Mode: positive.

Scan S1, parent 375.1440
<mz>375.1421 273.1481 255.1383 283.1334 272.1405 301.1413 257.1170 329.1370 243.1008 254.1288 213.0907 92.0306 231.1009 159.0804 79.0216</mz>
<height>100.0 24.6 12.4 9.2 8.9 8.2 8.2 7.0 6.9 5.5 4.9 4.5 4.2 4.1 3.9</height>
<annotation>"C20H23O7+ (precursor)" "C17H21O3+" "C17H19O2+" "C18H19O3+ (loss of C2H4O4)" "C17H20O3+•" "" "C16H17O3+" "" "C15H15O3+" "" "C14H13O2+" "" "C14H15O3+" "C11H11O+" ""</annotation>
Result: Ion formula C20H23O7+; adduct and structure open.

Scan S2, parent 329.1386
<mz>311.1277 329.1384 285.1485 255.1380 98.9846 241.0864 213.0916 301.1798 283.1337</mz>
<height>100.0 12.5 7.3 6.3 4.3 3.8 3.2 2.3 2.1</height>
<annotation>"C19H19O4+ (loss of H2O)" "C19H21O5+ (precursor)" "C18H21O3+ (loss of CO2)" "C17H19O2+ (loss of C2H2O3)" "" "" "" "" ""</annotation>
Result: Ion formula C19H21O5+; adduct and structure open.

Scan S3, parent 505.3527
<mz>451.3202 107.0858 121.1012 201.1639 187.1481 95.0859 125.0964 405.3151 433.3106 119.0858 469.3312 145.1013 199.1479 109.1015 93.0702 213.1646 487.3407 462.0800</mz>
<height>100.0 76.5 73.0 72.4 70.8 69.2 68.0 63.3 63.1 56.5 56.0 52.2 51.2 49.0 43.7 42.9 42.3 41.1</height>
<annotation>"C30H43O3+ (loss of 3 H2O)" "C8H11+" "C9H13+" "C15H21+" "C14H19+" "C7H11+" "C8H13O+" "C29H41O+" "C30H41O2+ (loss of H8O4)" "C9H11+" "C30H45O4+ (loss of 2 H2O)" "C11H13+" "C15H19+" "C8H13+" "C7H9+" "C16H21+" "C30H47O5+ (loss of H2O)" ""</annotation>
Result: Ion formula C30H49O6+; adduct and structure open.

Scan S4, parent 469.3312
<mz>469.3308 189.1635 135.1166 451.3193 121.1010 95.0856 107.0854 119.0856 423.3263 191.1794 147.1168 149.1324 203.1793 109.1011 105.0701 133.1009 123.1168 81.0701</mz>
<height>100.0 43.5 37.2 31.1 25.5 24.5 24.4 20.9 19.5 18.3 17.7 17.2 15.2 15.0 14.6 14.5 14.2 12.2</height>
<annotation>"C30H45O4+ (precursor)" "C14H21+" "C10H15+" "C30H43O3+ (loss of H2O)" "C9H13+" "C7H11+" "C8H11+" "C9H11+" "C29H43O2+ (loss of CH2O2)" "C14H23+" "C11H15+" "C11H17+" "C15H23+" "C8H13+" "C8H9+" "C10H13+" "C9H15+" "C6H9+"</annotation>
Result: Ion formula C30H45O4+; adduct and structure open. May be an in-source fragment. May be an in-source fragment of S3.

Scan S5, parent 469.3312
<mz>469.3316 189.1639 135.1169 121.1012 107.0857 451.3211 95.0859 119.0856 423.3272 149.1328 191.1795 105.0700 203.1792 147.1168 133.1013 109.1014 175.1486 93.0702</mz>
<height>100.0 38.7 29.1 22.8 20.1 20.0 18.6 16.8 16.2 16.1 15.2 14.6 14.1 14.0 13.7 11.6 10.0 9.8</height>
<annotation>"C30H45O4+ (precursor)" "C14H21+" "C10H15+" "C9H13+" "C8H11+" "C30H43O3+ (loss of H2O)" "C7H11+" "C9H11+" "" "C11H17+" "C14H23+" "C8H9+" "C15H23+" "C11H15+" "C10H13+" "C8H13+" "C13H19+" "C7H9+"</annotation>
Result: Ion formula C30H45O4+; adduct and structure open. May be an in-source fragment.

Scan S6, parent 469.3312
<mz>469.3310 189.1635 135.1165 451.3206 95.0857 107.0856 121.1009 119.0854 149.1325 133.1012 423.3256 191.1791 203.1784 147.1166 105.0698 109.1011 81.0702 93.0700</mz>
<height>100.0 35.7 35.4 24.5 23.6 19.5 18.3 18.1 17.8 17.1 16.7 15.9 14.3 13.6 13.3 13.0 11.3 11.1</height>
<annotation>"C30H45O4+ (precursor)" "C14H21+" "C10H15+" "C30H43O3+ (loss of H2O)" "C7H11+" "C8H11+" "C9H13+" "C9H11+" "C11H17+" "C10H13+" "C29H43O2+ (loss of CH2O2)" "C14H23+" "" "C11H15+" "C8H9+" "C8H13+" "C6H9+" "C7H9+"</annotation>
Result: Ion formula C30H45O4+; adduct and structure open. May be an in-source fragment.

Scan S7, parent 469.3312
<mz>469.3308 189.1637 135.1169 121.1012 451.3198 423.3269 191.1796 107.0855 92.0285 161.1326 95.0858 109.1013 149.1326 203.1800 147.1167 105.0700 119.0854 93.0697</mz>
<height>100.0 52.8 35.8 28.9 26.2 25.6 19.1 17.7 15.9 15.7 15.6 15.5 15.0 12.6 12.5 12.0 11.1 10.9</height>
<annotation>"C30H45O4+ (precursor)" "C14H21+" "C10H15+" "C9H13+" "C30H43O3+ (loss of H2O)" "C29H43O2+ (loss of CH2O2)" "C14H23+" "C8H11+" "" "C12H17+" "C7H11+" "C8H13+" "C11H17+" "C15H23+" "C11H15+" "C8H9+" "C9H11+" "C7H9+"</annotation>
Result: Ion formula C30H45O4+; adduct and structure open. May be an in-source fragment.

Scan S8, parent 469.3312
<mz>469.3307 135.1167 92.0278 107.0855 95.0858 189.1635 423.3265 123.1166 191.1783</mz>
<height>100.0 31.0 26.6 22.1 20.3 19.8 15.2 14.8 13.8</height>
<annotation>"C30H45O4+ (precursor)" "C10H15+" "" "C8H11+" "C7H11+" "C14H21+" "C29H43O2+ (loss of CH2O2)" "C9H15+" ""</annotation>
Result: Ion formula C30H45O4+; adduct and structure open. Likely class: Prenol lipids. May be an in-source fragment.

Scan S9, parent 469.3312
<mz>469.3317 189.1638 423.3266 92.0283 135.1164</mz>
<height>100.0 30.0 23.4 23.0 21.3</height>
<annotation>"C30H45O4+ (precursor)" "C14H21+" "C29H43O2+ (loss of CH2O2)" "" "C10H15+"</annotation>
Result: Ion formula C30H45O4+; adduct and structure open. May be an in-source fragment.

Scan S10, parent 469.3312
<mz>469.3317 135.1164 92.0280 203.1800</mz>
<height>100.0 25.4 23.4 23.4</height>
<annotation>"C30H45O4+ (precursor)" "C10H15+" "" "C15H23+"</annotation>
Result: Ion formula C30H45O4+; adduct and structure open. May be an in-source fragment.

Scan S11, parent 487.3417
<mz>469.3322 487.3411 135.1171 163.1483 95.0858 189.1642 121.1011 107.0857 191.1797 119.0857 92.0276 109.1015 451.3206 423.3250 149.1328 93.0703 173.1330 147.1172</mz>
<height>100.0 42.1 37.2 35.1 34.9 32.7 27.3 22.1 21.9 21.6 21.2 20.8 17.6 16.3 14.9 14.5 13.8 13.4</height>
<annotation>"C30H45O4+ (loss of H2O)" "C30H47O5+ (precursor)" "C10H15+" "C12H19+" "C7H11+" "C14H21+" "C9H13+" "C8H11+" "C14H23+" "C9H11+" "" "C8H13+" "C30H43O3+ (loss of 2 H2O)" "C29H43O2+ (loss of CH2O2 + H2O)" "C11H17+" "C7H9+" "C13H17+" "C11H15+"</annotation>
Result: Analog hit: Platanic acid | CC(=O)C1CCC2(C(=O)O)CCC3(C)C(CCC4C5(C)CCC(O)C(C)(C)C5CCC43C)C12 | [M+H]+ | delta +27.9949 | +CO. (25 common, 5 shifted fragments) That gives C30H46O5 ([M+H]+). The formula is firmer than the structure.

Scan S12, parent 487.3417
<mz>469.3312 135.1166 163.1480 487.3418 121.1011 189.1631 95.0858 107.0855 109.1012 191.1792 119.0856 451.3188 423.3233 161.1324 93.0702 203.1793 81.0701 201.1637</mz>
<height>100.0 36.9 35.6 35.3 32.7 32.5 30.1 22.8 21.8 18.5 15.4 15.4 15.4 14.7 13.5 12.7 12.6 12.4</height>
<annotation>"C30H45O4+ (loss of H2O)" "C10H15+" "C12H19+" "C30H47O5+ (precursor)" "C9H13+" "C14H21+" "C7H11+" "C8H11+" "C8H13+" "C14H23+" "C9H11+" "" "" "C12H17+" "C7H9+" "C15H23+" "C6H9+" "C15H21+"</annotation>
Result: Ion formula C30H47O5+; adduct and structure open.

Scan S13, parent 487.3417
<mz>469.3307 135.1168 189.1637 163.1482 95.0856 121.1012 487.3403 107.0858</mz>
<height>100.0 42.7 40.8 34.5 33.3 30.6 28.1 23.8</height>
<annotation>"C30H45O4+ (loss of H2O)" "C10H15+" "C14H21+" "C12H19+" "C7H11+" "C9H13+" "C30H47O5+ (precursor)" "C8H11+"</annotation>
Result: Ion formula C30H47O5+; adduct and structure open.

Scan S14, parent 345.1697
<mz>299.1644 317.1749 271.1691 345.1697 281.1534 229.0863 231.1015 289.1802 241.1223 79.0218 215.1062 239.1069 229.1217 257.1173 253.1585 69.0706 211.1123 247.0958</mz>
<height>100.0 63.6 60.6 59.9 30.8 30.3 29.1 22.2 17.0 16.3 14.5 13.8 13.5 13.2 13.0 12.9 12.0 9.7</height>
<annotation>"C19H23O3+ (loss of CH2O2)" "C19H25O4+ (loss of CO)" "C18H23O2+ (loss of C2H2O3)" "C20H25O5+ (precursor)" "C19H21O2+ (loss of CH2O2 + H2O)" "C14H13O3+" "C14H15O3+" "C18H25O3+ (loss of C2O2)" "C16H17O2+" "" "C14H15O2+" "C16H15O2+" "C15H17O2+" "C16H17O3+ (loss of C4H8O2)" "C18H21O+ (loss of C2H4O4)" "C5H9+" "C15H15O+" "C14H15O4+ (loss of C6H10O)"</annotation>
Result: Ion formula C20H25O5+; adduct and structure open.

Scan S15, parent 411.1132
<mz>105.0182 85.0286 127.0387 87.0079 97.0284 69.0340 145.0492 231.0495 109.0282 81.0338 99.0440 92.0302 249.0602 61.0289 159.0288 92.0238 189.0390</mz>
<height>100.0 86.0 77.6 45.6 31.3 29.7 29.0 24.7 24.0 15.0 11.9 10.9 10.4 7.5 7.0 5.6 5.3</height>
<annotation>"C3H5O4+" "C4H5O2+" "C6H7O3+" "C3H3O3+" "C5H5O2+" "C4H5O+" "C6H9O4+" "C9H11O7+" "C6H5O2+" "C5H5O+" "C5H7O2+" "" "C9H13O8+" "C2H5O2+" "C6H7O5+" "" "C7H9O6+"</annotation>
Result: Ion formula probably C15H23O13+.

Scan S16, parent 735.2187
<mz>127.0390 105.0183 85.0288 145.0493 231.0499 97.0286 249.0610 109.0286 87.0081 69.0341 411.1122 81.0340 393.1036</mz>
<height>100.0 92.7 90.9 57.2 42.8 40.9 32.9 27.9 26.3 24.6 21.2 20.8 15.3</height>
<annotation>"C6H7O3+" "C3H5O4+" "C4H5O2+" "C6H9O4+" "C9H11O7+" "C5H5O2+" "C9H13O8+" "C6H5O2+" "C3H3O3+" "C4H5O+" "C15H23O13+" "C5H5O+" "C15H21O12+"</annotation>
Result: Ion formula C27H43O23+; adduct and structure open.

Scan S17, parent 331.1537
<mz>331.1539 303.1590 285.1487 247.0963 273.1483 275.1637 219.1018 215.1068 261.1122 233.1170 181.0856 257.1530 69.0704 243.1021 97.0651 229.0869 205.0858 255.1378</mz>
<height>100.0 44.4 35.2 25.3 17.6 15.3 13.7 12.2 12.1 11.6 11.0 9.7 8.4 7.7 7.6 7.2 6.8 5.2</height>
<annotation>"C19H23O5+ (precursor)" "C18H23O4+ (loss of CO)" "C18H21O3+ (loss of CH2O2)" "C14H15O4+ (loss of C5H8O)" "C17H21O3+ (loss of C2H2O2)" "C17H23O3+ (loss of C2O2)" "C13H15O3+" "C14H15O2+" "C15H17O4+ (loss of C4H6O)" "C14H17O3+ (loss of C5H6O2)" "C10H13O3+" "C17H21O2+ (loss of C2H2O3)" "C5H9+" "C15H15O3+ (loss of C4H8O2)" "C6H9O+" "C14H13O3+" "C12H13O3+" "C17H19O2+ (loss of C2H4O3)"</annotation>
Result: Ion formula C19H23O5+; adduct and structure open.

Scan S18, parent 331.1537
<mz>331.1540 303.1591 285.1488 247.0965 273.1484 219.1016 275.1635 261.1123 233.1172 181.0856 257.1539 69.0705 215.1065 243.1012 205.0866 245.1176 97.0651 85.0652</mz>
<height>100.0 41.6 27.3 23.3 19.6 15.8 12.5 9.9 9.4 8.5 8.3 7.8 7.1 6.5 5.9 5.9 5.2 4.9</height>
<annotation>"C19H23O5+ (precursor)" "C18H23O4+ (loss of CO)" "C18H21O3+ (loss of CH2O2)" "C14H15O4+ (loss of C5H8O)" "C17H21O3+ (loss of C2H2O2)" "C13H15O3+" "C17H23O3+ (loss of C2O2)" "C15H17O4+ (loss of C4H6O)" "C14H17O3+ (loss of C5H6O2)" "C10H13O3+" "C17H21O2+ (loss of C2H2O3)" "C5H9+" "C14H15O2+" "C15H15O3+ (loss of C4H8O2)" "C12H13O3+" "C15H17O3+ (loss of C4H6O2)" "C6H9O+" "C5H9O+"</annotation>
Result: Ion formula C19H23O5+; adduct and structure open.

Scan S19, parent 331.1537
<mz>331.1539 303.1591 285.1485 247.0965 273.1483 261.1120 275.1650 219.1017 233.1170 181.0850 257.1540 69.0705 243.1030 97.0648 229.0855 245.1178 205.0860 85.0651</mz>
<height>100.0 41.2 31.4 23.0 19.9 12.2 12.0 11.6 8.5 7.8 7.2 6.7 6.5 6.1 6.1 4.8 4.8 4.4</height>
<annotation>"C19H23O5+ (precursor)" "C18H23O4+ (loss of CO)" "C18H21O3+ (loss of CH2O2)" "C14H15O4+ (loss of C5H8O)" "C17H21O3+ (loss of C2H2O2)" "C15H17O4+ (loss of C4H6O)" "C17H23O3+ (loss of C2O2)" "C13H15O3+" "C14H17O3+ (loss of C5H6O2)" "C10H13O3+" "C17H21O2+ (loss of C2H2O3)" "C5H9+" "" "C6H9O+" "C14H13O3+" "C15H17O3+ (loss of C4H6O2)" "C12H13O3+" "C5H9O+"</annotation>
Result: Ion formula C19H23O5+; adduct and structure open.

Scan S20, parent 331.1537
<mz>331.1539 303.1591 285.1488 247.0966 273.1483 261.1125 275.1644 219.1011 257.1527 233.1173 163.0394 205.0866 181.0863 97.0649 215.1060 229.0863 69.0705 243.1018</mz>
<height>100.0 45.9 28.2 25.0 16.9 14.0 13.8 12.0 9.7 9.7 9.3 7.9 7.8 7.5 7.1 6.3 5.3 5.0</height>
<annotation>"C19H23O5+ (precursor)" "C18H23O4+ (loss of CO)" "C18H21O3+ (loss of CH2O2)" "C14H15O4+ (loss of C5H8O)" "C17H21O3+ (loss of C2H2O2)" "C15H17O4+ (loss of C4H6O)" "C17H23O3+ (loss of C2O2)" "C13H15O3+" "C17H21O2+ (loss of C2H2O3)" "C14H17O3+ (loss of C5H6O2)" "C9H7O3+" "C12H13O3+" "C10H13O3+" "C6H9O+" "C14H15O2+" "C14H13O3+" "C5H9+" "C15H15O3+ (loss of C4H8O2)"</annotation>
Result: Ion formula C19H23O5+; adduct and structure open.
